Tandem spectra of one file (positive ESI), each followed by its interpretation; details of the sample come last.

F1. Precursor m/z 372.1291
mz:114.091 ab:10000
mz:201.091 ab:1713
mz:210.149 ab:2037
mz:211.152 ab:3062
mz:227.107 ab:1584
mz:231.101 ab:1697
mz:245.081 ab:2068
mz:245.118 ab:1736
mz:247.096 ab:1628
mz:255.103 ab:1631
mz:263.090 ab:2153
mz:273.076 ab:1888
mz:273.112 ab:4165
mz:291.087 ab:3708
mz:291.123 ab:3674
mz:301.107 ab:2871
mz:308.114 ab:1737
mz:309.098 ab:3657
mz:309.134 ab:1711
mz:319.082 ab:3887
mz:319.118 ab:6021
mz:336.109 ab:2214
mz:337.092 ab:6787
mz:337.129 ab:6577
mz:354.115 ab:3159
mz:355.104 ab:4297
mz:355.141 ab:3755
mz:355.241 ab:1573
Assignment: Ion formula C16H22NO9+; adduct and structure open. Retention time: 163 s.
Fragment ions: 201.091 C13H13O2+ | 210.149 C12H20NO2+ | 227.107 C15H15O2+ | 231.101 C14H15O3+ | 245.081 C14H13O4+ | 245.118 C15H17O3+ | 247.096 C14H15O4+ | 273.076 C15H13O5+ (CH9NO4 lost) | 291.087 C15H15O6+ (CH7NO3 lost) | 308.114 C15H18NO6+ (CH2O2 + H2O lost) | 309.098 C15H17O7+ (CH5NO2 lost) | 319.082 C16H15O7+ (2 H2O + NH3 lost) | 336.109 C16H18NO7+ (2 H2O lost) | 337.092 C16H17O8+ (H2O + NH3 lost)

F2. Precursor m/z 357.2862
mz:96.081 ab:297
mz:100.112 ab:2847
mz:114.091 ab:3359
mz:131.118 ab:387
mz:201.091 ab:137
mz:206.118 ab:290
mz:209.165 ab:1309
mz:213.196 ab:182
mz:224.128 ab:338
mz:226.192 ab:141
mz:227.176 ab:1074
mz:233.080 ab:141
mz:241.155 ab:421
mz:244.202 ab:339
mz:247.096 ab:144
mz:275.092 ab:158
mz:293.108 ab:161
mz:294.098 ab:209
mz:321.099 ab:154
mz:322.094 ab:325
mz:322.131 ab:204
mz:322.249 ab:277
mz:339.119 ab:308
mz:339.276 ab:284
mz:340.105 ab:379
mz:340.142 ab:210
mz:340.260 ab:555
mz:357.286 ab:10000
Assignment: C18H37N4O3+; most likely C18H36N4O3 as [M+H]+. No structure assigned. Retention time: 158 s.
Fragment ions: 96.081 C6H10N+ | 100.112 C6H14N+ | 114.091 C6H12NO+ | 131.118 C6H15N2O+ | 209.165 C12H21N2O+ | 213.196 C12H25N2O+ | 226.192 C12H24N3O+ | 227.176 C12H23N2O2+ | 241.155 C12H21N2O3+ | 244.202 C12H26N3O2+ | 322.249 C18H32N3O2+ (H2O + NH3 lost) | 339.276 C18H35N4O2+ (H2O lost) | 340.260 C18H34N3O3+ (NH3 lost) | 357.286 precursor

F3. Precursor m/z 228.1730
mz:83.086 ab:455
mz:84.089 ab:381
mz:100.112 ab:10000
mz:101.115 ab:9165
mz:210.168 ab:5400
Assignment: No confident match or formula. Retention time: 167 s.

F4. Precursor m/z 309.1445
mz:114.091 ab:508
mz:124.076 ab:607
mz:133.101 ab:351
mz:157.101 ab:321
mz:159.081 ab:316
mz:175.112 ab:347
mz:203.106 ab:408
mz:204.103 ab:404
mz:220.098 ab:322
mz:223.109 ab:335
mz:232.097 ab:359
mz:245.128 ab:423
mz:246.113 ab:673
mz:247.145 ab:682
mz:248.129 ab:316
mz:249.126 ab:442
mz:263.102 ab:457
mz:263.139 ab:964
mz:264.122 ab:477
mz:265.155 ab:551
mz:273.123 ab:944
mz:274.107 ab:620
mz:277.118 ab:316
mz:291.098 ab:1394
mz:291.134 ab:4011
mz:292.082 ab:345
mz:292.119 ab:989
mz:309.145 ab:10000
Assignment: Ion formula C15H21N2O5+; adduct and structure open. Retention time: 164 s.
Fragment ions: 114.091 C6H12NO+ | 124.076 C7H10NO+ | 133.101 C10H13+ | 157.101 C12H13+ | 159.081 C11H11O+ | 175.112 C12H15O+ | 204.103 C12H14NO2+ | 220.098 C12H14NO3+ (C3H7NO2 lost) | 223.109 C11H15N2O3+ (C4H6O2 lost) | 232.097 C13H14NO3+ (C2H7NO2 lost) | 245.128 C14H17N2O2+ (CH2O2 + H2O lost) | 246.113 C14H16NO3+ (CH5NO2 lost) | 247.145 C14H19N2O2+ (CH2O3 lost) | 248.129 C14H18NO3+ (CH3NO2 lost) | 263.139 C14H19N2O3+ (CH2O2 lost) | 264.122 C14H18NO4+ (CH3NO lost) | 265.155 C14H21N2O3+ (CO2 lost) | 273.123 C15H17N2O3+ (2 H2O lost) | 274.107 C15H16NO4+ (H2O + NH3 lost) | 277.118 C14H17N2O4+ (CH4O lost) | 291.134 C15H19N2O4+ (H2O lost) | 309.145 precursor

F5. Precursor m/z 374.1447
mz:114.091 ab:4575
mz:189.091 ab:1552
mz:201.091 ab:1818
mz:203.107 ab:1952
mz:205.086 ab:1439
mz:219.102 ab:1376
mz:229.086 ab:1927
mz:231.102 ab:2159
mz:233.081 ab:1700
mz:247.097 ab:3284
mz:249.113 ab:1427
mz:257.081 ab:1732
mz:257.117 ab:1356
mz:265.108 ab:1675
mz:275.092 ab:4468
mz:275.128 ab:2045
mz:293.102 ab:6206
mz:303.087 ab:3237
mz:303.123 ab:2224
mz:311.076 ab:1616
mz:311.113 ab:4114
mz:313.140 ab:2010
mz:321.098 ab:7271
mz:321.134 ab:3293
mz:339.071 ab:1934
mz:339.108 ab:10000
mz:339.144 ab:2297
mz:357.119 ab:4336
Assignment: Ion formula C16H24NO9+; adduct and structure open. Retention time: 164 s.
Fragment ions: 189.091 C12H13O2+ | 201.091 C13H13O2+ | 203.107 C13H15O2+ | 205.086 C12H13O3+ | 219.102 C13H15O3+ | 229.086 C14H13O3+ | 231.102 C14H15O3+ | 233.081 C13H13O4+ | 247.097 C14H15O4+ | 249.113 C14H17O4+ | 257.081 C15H13O4+ | 265.108 C14H17O5+ | 275.092 C15H15O5+ (CH9NO4 lost) | 293.102 C15H17O6+ (CH7NO3 lost) | 303.087 C16H15O6+ (H9NO3 lost) | 311.076 C14H15O8+ (C2H9NO lost) | 311.113 C15H19O7+ (CH5NO2 lost) | 321.098 C16H17O7+ (2 H2O + NH3 lost) | 339.108 C16H19O8+ (H2O + NH3 lost) | 357.119 C16H21O9+ (NH3 lost)

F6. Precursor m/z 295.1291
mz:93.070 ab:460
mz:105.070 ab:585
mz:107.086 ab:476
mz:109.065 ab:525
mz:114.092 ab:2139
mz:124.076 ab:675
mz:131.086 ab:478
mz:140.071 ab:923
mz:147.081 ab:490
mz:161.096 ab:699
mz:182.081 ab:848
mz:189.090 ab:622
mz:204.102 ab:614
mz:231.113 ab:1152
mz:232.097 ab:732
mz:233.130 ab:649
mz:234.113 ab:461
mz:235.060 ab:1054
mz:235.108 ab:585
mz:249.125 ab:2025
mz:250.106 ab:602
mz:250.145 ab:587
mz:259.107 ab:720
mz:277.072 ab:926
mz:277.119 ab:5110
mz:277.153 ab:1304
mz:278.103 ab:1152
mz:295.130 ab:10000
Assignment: Ion formula C14H19N2O5+; adduct and structure open. Retention time: 156 s.
Fragment ions: 93.070 C7H9+ | 105.070 C8H9+ | 107.086 C8H11+ | 109.065 C7H9O+ | 114.092 C6H12NO+ | 124.076 C7H10NO+ | 131.086 C10H11+ | 140.071 C7H10NO2+ | 147.081 C10H11O+ | 161.096 C11H13O+ | 182.081 C9H12NO3+ | 204.102 C12H14NO2+ (C2H5NO3 lost) | 231.113 C13H15N2O2+ (CH2O2 + H2O lost) | 232.097 C13H14NO3+ (CH5NO2 lost) | 234.113 C13H16NO3+ (CH3NO2 lost) | 235.060 C12H11O5+ (C2H8N2 lost) | 235.108 C12H15N2O3+ (C2H4O2 lost) | 277.119 C14H17N2O4+ (H2O lost) | 278.103 C14H16NO5+ (NH3 lost) | 295.130 precursor

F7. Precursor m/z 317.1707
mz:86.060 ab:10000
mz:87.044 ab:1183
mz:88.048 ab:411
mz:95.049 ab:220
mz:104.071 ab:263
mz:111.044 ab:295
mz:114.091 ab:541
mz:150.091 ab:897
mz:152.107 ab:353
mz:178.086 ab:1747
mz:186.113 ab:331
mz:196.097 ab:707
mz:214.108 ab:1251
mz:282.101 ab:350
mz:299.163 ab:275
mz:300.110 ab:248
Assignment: C14H25N2O6+; most likely C14H24N2O6 as [M+H]+. No structure assigned. Likely class: Carboxylic acids and derivatives. Retention time: 161 s.
Structure candidates for C14H24N2O6 [M+H]+, most likely first: 4-{5-[(3-carboxypropyl)carbamoyl]pentanamido}butanoic acid, O=C(O)CCCNC(=O)CCCCC(=O)NCCCC(=O)O, p=52% | not listed, p=48%
Fragment ions: 86.060 C4H8NO+ | 87.044 C4H7O2+ | 114.091 C6H12NO+ | 150.091 C9H12NO+ | 196.097 C10H14NO3+ | 214.108 C10H16NO4+

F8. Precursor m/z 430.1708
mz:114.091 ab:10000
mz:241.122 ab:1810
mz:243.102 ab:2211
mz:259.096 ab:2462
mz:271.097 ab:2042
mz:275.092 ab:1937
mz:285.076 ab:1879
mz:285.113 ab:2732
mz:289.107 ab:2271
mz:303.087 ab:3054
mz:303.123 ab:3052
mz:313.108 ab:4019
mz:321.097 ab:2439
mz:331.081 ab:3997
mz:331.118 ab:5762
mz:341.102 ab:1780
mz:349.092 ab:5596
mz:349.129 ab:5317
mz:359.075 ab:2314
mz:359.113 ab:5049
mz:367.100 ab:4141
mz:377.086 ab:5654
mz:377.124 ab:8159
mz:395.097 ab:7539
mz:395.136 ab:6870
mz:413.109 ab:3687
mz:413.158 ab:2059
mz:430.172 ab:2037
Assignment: Ion formula C19H28NO10+; adduct and structure open. Retention time: 164 s.
Fragment ions: 241.122 C16H17O2+ | 271.097 C16H15O4+ | 285.076 C16H13O5+ | 285.113 C17H17O4+ | 289.107 C16H17O5+ | 303.087 C16H15O6+ | 303.123 C17H19O5+ | 313.108 C18H17O5+ | 321.097 C16H17O7+ | 331.081 C17H15O7+ (C2H13NO3 lost) | 331.118 C18H19O6+ (CH9NO4 lost) | 341.102 C19H17O6+ (H11NO4 lost) | 349.092 C17H17O8+ (C2H11NO2 lost) | 349.129 C18H21O7+ (CH7NO3 lost) | 359.113 C19H19O7+ (H9NO3 lost) | 377.124 C19H21O8+ (2 H2O + NH3 lost) | 430.172 precursor

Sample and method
Source given for the study: environmental samples
Instrument: Q Exactive
Preparation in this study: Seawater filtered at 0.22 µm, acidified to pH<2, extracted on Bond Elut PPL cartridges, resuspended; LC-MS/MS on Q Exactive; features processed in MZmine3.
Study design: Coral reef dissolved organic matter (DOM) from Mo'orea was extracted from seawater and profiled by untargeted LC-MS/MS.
Setting: coral reef, Mo'orea
Method: Q Exactive LC-MS/MS, PPL extract
Material: seawater DOM (PPL extract)
Dataset: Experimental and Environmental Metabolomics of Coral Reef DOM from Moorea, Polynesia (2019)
